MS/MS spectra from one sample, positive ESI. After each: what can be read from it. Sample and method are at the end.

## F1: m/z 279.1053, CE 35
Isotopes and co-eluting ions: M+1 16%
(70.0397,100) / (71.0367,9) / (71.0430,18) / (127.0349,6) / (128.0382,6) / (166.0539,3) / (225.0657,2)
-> C13H13F2N4O+; most likely C13H12F2N4O as [M+H]+. No structure assigned. Class: Benzene and substituted derivatives. Retention time: 7.7 min.
Candidates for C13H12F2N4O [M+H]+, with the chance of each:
  CC(C#N)C(O)(Cn1cncn1)c1ccc(F)cc1F (46%)
  CC(C#N)C(O)(Cn1cncn1)c1cc(F)ccc1F (27%)
  other (27%)
Assigned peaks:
  m/z 127.0349 C7H5F2+

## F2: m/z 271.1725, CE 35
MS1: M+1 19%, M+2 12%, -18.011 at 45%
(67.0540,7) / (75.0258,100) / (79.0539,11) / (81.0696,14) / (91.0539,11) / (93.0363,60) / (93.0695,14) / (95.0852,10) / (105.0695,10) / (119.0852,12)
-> Precursor ion composition C15H27O2S+; no structure assigned. Retention time: 7.7 min.
Assigned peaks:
  m/z 67.0540 C5H7+
  m/z 75.0258 C3H7S+
  m/z 79.0539 C6H7+
  m/z 81.0696 C6H9+
  m/z 91.0539 C7H7+
  m/z 93.0363 C3H9OS+
  m/z 93.0695 C7H9+
  m/z 95.0852 C7H11+
  m/z 105.0695 C8H9+
  m/z 119.0852 C9H11+

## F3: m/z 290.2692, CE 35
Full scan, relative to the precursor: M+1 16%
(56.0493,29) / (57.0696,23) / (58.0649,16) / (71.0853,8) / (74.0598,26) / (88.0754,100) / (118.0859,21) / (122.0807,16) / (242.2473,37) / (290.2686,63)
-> Ion formula C16H36NO3+; adduct and structure open. Retention time: 8.4 min.
Assigned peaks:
  m/z 56.0493 C3H6N+
  m/z 57.0696 C4H9+
  m/z 58.0649 C3H8N+
  m/z 71.0853 C5H11+
  m/z 74.0598 C3H8NO+
  m/z 88.0754 C4H10NO+
  m/z 118.0859 C5H12NO2+
  m/z 122.0807 C4H12NO3+
  m/z 242.2473 C15H32NO+
  m/z 290.2686 precursor

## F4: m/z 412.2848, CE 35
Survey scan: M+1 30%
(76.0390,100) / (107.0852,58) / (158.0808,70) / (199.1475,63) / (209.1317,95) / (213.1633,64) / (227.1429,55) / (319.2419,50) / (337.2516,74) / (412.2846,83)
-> Ion formula C26H38NO3+; adduct and structure open. Retention time: 8.3 min.
Assigned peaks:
  m/z 76.0390 C2H6NO2+
  m/z 107.0852 C8H11+
  m/z 158.0808 C7H12NO3+
  m/z 199.1475 C15H19+
  m/z 209.1317 C16H17+
  m/z 213.1633 C16H21+
  m/z 227.1429 C16H19O+
  m/z 319.2419 C24H31+
  m/z 337.2516 C24H33O+
  m/z 412.2846 precursor

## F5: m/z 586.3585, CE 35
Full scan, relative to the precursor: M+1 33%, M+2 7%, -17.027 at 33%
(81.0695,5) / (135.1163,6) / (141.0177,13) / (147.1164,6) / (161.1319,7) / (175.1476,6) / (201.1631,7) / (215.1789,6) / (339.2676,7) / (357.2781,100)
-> C30H52NO10+; most likely C30H48O10 as [M+NH4]+. No structure assigned. Class: Steroids and steroid derivatives. Retention time: 8.7 min.
Candidates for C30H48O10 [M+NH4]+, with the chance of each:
  CC(CCC(=O)O)C1CCC2C3C(O)CC4CC(OC5OC(C(=O)O)C(O)C(O)C5O)CCC4(C)C3CCC12C (14%)
  chenodeoxycholoyl-24-O-(beta-glucuronate), CC(CCC(=O)OC1OC(C(=O)O)C(O)C(O)C1O)C1CCC2C3C(O)CC4CC(O)CCC4(C)C3CCC12C (11%)
  hyodeoxycholate 6-O-(beta-glucuronate), CC(CCC(=O)O)C1CCC2C3CC(OC4OC(C(=O)O)C(O)C(O)C4O)C4CC(O)CCC4(C)C3CCC12C (6%)
  deoxycholic acid 3-glucuronide, CC(CCC(=O)O)C1CCC2C3CCC4CC(OC5OC(C(=O)O)C(O)C(O)C5O)CCC4(C)C3CC(O)C12C (5%)
  other (64%)
Assigned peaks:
  m/z 81.0695 C6H9+
  m/z 135.1163 C10H15+
  m/z 141.0177 C6H5O4+
  m/z 147.1164 C11H15+
  m/z 161.1319 C12H17+
  m/z 175.1476 C13H19+
  m/z 201.1631 C15H21+
  m/z 215.1789 C16H23+
  m/z 357.2781 C24H37O2+

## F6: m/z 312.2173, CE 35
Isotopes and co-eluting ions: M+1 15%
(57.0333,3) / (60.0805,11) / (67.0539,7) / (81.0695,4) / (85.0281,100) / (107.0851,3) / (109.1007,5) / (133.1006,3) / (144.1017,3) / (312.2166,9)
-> Ion formula C17H30NO4+; adduct and structure open. Class: Fatty Acyls. Retention time: 7.6 min.
Assigned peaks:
  m/z 60.0805 C3H10N+
  m/z 67.0539 C5H7+
  m/z 81.0695 C6H9+
  m/z 85.0281 C4H5O2+
  m/z 109.1007 C8H13+
  m/z 312.2166 precursor

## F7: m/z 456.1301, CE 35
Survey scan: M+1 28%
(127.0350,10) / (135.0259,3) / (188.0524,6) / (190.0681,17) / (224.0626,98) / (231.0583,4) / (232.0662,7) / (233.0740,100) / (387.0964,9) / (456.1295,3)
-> Ion formula C22H20F2N5O2S+; adduct and structure open. Class: Benzene and substituted derivatives. Retention time: 8.5 min.
Assigned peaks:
  m/z 127.0350 C7H5F2+
  m/z 188.0524 C11H10NS+
  m/z 224.0626 C10H8F2N3O+
  m/z 387.0964 C20H17F2N2O2S+
  m/z 456.1295 precursor

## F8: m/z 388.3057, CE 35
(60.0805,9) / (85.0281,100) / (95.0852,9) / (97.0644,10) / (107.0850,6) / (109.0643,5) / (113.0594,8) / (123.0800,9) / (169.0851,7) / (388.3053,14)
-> CAR 14:0;O, C21H41NO5, [M+H]+; acylcarnitine by its class-specific fragments. Retention time: 8.6 min.
Assigned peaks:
  m/z 60.0805 C3H10N+
  m/z 85.0281 C4H5O2+
  m/z 95.0852 C7H11+
  m/z 97.0644 C6H9O+
  m/z 107.0850 C8H11+
  m/z 109.0643 C7H9O+
  m/z 113.0594 C6H9O2+
  m/z 123.0800 C8H11O+
  m/z 169.0851 C9H13O3+
  m/z 388.3053 precursor

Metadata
Species: Homo sapiens
Mass spectrometer: Thermo Orbitrap Fusion Lumos Tribrid
Sample: time: day 28 after CAR T infusion; clinical group: leukemia, long-term responder to CD19 CAR T therapy; method: reversed-phase positive; treatment: CD19 CAR T cell therapy; material: bone marrow serum; outcome: Long-term responders
Dataset: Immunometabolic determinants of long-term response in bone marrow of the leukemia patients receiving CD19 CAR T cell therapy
